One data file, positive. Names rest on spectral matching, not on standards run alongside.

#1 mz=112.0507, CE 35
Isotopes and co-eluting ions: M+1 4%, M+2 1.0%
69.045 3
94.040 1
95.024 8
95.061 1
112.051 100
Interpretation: The ion is C4H6N3O+. May be an in-source fragment. (p = 1.00). RT 7.5 min.
Annotated peaks: 69.045 C3H5N2+ (loss of HNCO); 94.040 C4H4N3+ (loss of H2O); 95.024 C4H3N2O+ (loss of NH3); 112.051 C4H6N3O+ precursor

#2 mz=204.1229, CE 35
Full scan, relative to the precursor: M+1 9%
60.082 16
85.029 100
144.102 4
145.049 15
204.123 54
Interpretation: The ion is C9H18NO4+. (p = 1.00). RT 8.0 min.
Annotated peaks: 60.082 C3H10N+ (loss of C6H8O4); 85.029 C4H5O2+ (loss of C5H13NO2); 145.049 C6H9O4+ (loss of C3H9N); 204.123 C9H18NO4+ precursor

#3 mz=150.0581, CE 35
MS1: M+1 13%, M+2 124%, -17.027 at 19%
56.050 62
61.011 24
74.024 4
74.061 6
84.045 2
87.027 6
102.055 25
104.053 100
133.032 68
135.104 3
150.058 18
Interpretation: Putatively Methionine (C5H11NO2S, [M+H]+): CSCCC(N)C(=O)O. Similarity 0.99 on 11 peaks. RT 8.0 min.
Annotated peaks: 56.050 C3H6N+ (loss of C2H6O2S); 61.011 C2H5S+ (loss of C3H7NO2); 74.024 C2H4NO2+ (loss of C3H8S); 74.061 C3H8NO+ (loss of C2H4OS); 84.045 C4H6NO+ (loss of CH6OS); 87.027 C4H7S+ (loss of CH5NO2); 102.055 C4H8NO2+ (loss of CH4S); 104.053 C4H10NS+ (loss of CH2O2); 133.032 C5H9O2S+ (loss of NH3); 150.058 C5H12NO2S+ precursor

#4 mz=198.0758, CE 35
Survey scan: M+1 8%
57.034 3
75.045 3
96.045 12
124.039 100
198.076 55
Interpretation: The ion is C9H12NO4+. May be an in-source fragment. (p = 0.99). RT 8.0 min.
Annotated peaks: 96.045 C5H6NO+ (loss of C4H6O3); 124.039 C6H6NO2+ (loss of C3H6O2); 198.076 C9H12NO4+ precursor

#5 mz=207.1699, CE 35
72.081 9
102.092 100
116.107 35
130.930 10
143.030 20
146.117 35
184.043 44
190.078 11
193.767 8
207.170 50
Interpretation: The ion is C9H23N2O3+. (p = 0.93). RT 8.3 min.
Annotated peaks: 72.081 C4H10N+ (loss of C5H13NO3); 102.092 C5H12NO+ (loss of C4H11NO2); 116.107 C6H14NO+ (loss of C3H9NO2); 146.117 C7H16NO2+ (loss of C2H7NO); 207.170 C9H23N2O3+ precursor

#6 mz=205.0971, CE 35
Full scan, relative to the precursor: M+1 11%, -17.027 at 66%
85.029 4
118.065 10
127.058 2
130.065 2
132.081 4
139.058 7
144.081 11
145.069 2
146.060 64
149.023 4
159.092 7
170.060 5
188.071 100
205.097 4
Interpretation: Tryptophan, C11H12N2O2, [M+H]+, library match (level 2). SMILES NC(Cc1c[nH]c2ccccc12)C(=O)O The spectrum does not separate it from O=C(O)CNCc1c[nH]c2ccccc12. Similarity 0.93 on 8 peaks. RT 8.4 min.
Annotated peaks: 118.065 C8H8N+ (loss of C3H5NO2); 130.065 C9H8N+ (loss of C2H5NO2); 132.081 C9H10N+ (loss of C2H3NO2); 144.081 C10H10N+ (loss of CH3NO2); 146.060 C9H8NO+ (loss of C2H5NO); 159.092 C10H11N2+ (loss of CH2O2); 170.060 C11H8NO+ (loss of H2O + NH3); 188.071 C11H10NO2+ (loss of NH3); 205.097 C11H13N2O2+ precursor

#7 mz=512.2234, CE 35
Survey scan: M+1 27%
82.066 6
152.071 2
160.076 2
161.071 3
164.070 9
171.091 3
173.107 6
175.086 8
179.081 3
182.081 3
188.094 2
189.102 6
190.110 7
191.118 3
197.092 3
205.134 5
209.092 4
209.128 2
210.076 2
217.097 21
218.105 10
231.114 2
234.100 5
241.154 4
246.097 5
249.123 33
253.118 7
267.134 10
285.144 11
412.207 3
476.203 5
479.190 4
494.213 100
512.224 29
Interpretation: Level 4: C25H30FN7O2S | [M+H]+. RT 8.4 min.
Annotated peaks: 82.066 C5H8N+; 164.070 C9H10NO2+; 173.107 C11H13N2+; 175.086 C10H11N2O+; 189.102 C11H13N2O+; 205.134 C12H17N2O+; 217.097 C12H13N2O2+; 234.100 C10H12N5O2+; 246.097 C11H17FNO2S+; 249.123 C11H15N5O2+•; 253.118 C13H18FN2S+; 267.134 C14H20FN2S+; 285.144 C14H22FN2OS+; 476.203 C25H27FN7S+ (loss of 2 H2O); 494.213 C25H29FN7OS+ (loss of H2O); 512.224 C25H31FN7O2S+ precursor

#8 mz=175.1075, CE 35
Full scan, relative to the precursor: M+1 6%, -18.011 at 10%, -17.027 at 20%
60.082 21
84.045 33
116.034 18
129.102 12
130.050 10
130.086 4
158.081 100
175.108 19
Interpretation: Ion C7H15N2O3+, likely [M+H]+ of C7H14N2O3; structure open. (p = 0.94). RT 8.6 min.
Annotated peaks: 60.082 C3H10N+ (loss of C4H5NO3); 84.045 C4H6NO+ (loss of C3H9NO2); 116.034 C4H6NO3+ (loss of C3H9N); 129.102 C6H13N2O+ (loss of CH2O2); 130.050 C5H8NO3+ (loss of C2H7N); 130.086 C6H12NO2+ (loss of CH3NO); 158.081 C7H12NO3+ (loss of NH3); 175.108 C7H15N2O3+ precursor
Ranked candidates for C7H14N2O3 [M+H]+: 4-amino-4-oxo-2-(propylamino)butanoic acid, CCCNC(CC(N)=O)C(=O)O: 0.07; Theanine, CCNC(=O)CCC(N)C(=O)O: 0.07; none of these: 0.86

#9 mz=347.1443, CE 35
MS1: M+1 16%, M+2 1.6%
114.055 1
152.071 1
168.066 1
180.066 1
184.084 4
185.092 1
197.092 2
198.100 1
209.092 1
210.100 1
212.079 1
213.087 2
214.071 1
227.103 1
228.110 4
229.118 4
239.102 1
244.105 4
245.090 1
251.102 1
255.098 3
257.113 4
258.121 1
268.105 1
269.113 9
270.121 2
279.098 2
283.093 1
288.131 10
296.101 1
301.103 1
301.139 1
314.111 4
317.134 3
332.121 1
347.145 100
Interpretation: Ion C14H23N2O8+, likely [M+H]+ of C14H22N2O8; structure open. Likely class: Carboxylic acids and derivatives. (p = 0.99). RT 8.6 min.
Annotated peaks: 114.055 C5H8NO2+; 152.071 C8H10NO2+ (loss of C6H13NO6); 168.066 C8H10NO3+ (loss of C6H13NO5); 180.066 C9H10NO3+ (loss of C5H13NO5); 184.084 C8H12N2O3+•; 185.092 C8H13N2O3+ (loss of C6H10O5); 197.092 C9H13N2O3+ (loss of C5H10O5); 209.092 C10H13N2O3+ (loss of C4H10O5); 210.100 C10H14N2O3+•; 213.087 C9H13N2O4+ (loss of C5H10O4); 214.071 C9H12NO5+ (loss of C5H11NO3); 227.103 C10H15N2O4+ (loss of C4H8O4); 228.110 C10H16N2O4+•; 229.118 C10H17N2O4+ (loss of C4H6O4); 239.102 C11H15N2O4+ (loss of C3H8O4); 244.105 C10H16N2O5+•; 245.090 C10H15NO6+•; 251.102 C12H15N2O4+ (loss of C2H8O4); 255.098 C11H15N2O5+ (loss of C3H8O3); 257.113 C11H17N2O5+ (loss of C3H6O3); 268.105 C12H16N2O5+•; 269.113 C12H17N2O5+ (loss of C2H6O3); 270.121 C12H18N2O5+•; 279.098 C13H15N2O5+ (loss of CH8O3); 283.093 C12H15N2O6+ (loss of C2H8O2); 288.131 C12H20N2O6+•; 296.101 C13H16N2O6+•; 301.103 C12H17N2O7+ (loss of C2H6O); 301.139 C13H21N2O6+ (loss of CH2O2); 314.111 C13H18N2O7+•; 317.134 C13H21N2O7+ (loss of CH2O); 332.121 C13H20N2O8+•; 347.145 C14H23N2O8+ precursor
Ranked candidates for C14H22N2O8 [M+H]+: Porphyra-334, COC1=C(NC(C(=O)O)C(C)O)CC(O)(CO)CC1=NCC(=O)O: 0.12; none of these: 0.88

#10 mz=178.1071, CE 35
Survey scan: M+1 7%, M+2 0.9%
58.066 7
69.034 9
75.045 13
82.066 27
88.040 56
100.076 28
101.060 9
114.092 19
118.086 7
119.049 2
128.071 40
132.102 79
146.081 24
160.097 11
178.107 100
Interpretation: Ion C7H16NO4+, likely [M+H]+ of C7H15NO4; structure open. Likely class: Carboxylic acids and derivatives. (p = 0.99). RT 8.6 min.
Annotated peaks: 58.066 C3H8N+ (loss of C4H8O4); 69.034 C4H5O+ (loss of C3H11NO3); 75.045 C3H7O2+ (loss of C4H9NO2); 82.066 C5H8N+ (loss of C2H8O4); 88.040 C3H6NO2+ (loss of C4H10O2); 100.076 C5H10NO+ (loss of C2H6O3); 101.060 C5H9O2+ (loss of C2H7NO2); 114.092 C6H12NO+ (loss of CH2O2 + H2O); 118.086 C5H12NO2+ (loss of C2H4O2); 128.071 C6H10NO2+ (loss of CH6O2); 132.102 C6H14NO2+ (loss of CH2O2); 146.081 C6H12NO3+ (loss of CH4O); 160.097 C7H14NO3+ (loss of H2O); 178.107 C7H16NO4+ precursor

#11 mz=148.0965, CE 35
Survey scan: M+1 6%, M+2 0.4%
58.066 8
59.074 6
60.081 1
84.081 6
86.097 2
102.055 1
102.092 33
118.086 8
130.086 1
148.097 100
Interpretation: The ion is C6H14NO3+. (p = 1.00). RT 8.6 min.
Annotated peaks: 58.066 C3H8N+ (loss of C3H6O3); 84.081 C5H10N+ (loss of CH2O2 + H2O); 86.097 C5H12N+ (loss of CH2O3); 102.092 C5H12NO+ (loss of CH2O2); 118.086 C5H12NO2+ (loss of CH2O); 148.097 C6H14NO3+ precursor

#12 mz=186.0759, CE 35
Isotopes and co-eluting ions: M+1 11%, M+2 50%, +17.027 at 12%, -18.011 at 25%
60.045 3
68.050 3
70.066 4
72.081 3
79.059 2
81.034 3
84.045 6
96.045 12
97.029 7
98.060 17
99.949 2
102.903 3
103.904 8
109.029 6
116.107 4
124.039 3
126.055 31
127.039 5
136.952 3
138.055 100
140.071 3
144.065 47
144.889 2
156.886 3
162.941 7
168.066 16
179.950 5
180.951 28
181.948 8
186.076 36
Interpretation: The ion is C8H12NO4+. (p = 1.00). RT 8.7 min.
Annotated peaks: 84.045 C4H6NO+ (loss of C4H6O3); 96.045 C5H6NO+ (loss of C3H6O3); 97.029 C5H5O2+ (loss of C3H7NO2); 98.060 C5H8NO+ (loss of C3H4O3); 109.029 C6H5O2+ (loss of C2H7NO2); 126.055 C6H8NO2+ (loss of C2H4O2); 127.039 C6H7O3+ (loss of C2H5NO); 138.055 C7H8NO2+ (loss of CH4O2); 144.065 C6H10NO3+ (loss of C2H2O); 168.066 C8H10NO3+ (loss of H2O); 186.076 C8H12NO4+ precursor

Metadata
Instrument: Q Exactive
Study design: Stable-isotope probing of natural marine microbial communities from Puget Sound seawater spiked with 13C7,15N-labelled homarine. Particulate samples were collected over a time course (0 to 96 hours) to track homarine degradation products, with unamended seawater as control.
Sample metadata: material: marine particulate matter on filter; setting: Puget Sound seawater, 8 m depth, summer; dose: 90 nM; time: 96 hours; treatment: 13C7,15N-labelled homarine; latitude and longitude as deposited: 48.15 N, 123.01 W; method: HILIC positive mode DDA
Study: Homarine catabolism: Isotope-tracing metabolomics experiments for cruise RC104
